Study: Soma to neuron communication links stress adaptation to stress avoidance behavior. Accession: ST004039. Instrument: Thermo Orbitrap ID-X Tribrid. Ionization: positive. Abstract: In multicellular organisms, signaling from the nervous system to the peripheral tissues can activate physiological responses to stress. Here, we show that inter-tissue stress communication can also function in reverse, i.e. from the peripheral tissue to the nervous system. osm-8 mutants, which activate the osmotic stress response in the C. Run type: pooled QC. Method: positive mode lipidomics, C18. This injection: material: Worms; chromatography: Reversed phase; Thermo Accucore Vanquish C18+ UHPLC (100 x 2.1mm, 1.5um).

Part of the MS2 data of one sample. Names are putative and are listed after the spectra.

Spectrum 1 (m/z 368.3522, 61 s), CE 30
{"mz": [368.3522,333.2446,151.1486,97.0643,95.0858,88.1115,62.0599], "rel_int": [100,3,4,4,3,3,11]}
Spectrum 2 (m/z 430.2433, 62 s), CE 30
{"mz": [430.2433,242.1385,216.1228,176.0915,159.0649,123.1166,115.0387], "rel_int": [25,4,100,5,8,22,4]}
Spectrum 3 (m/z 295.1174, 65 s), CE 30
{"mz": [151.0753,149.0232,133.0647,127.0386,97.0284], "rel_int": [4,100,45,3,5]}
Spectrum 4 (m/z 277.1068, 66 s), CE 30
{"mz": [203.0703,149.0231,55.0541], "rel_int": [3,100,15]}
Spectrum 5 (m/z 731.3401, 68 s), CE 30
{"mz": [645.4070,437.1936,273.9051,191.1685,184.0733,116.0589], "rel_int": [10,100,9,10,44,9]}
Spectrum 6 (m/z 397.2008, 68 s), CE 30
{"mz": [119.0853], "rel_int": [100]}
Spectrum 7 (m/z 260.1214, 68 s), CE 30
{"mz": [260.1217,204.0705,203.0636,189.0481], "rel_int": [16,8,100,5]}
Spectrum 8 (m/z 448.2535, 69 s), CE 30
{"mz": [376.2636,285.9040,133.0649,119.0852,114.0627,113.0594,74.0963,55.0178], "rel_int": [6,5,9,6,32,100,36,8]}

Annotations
1 (368.3522): N-acylethanolamine; NAE 21:1; C23H45NO2; [M+H]+.
2 (430.2433): The ion is C21H36NO8+. Likely class: Carboxylic acids and derivatives.
3 (295.1174): Best ion formula, uncertain: C15H19O6+.
4 (277.1068): Peaks explained: 149.0231 C8H5O3+, 55.0541 C4H7+. The ion is C15H17O5+. Likely class: Benzene and substituted derivatives.
5 (731.3401): No confident match or formula.
6 (397.2008): The ion is C24H29O5+.
7 (260.1214): Formula only (level 4): C14H17N3S, [M+H]+.
8 (448.2535): The ion is C21H38NO9+. This ion alone may not settle the call.
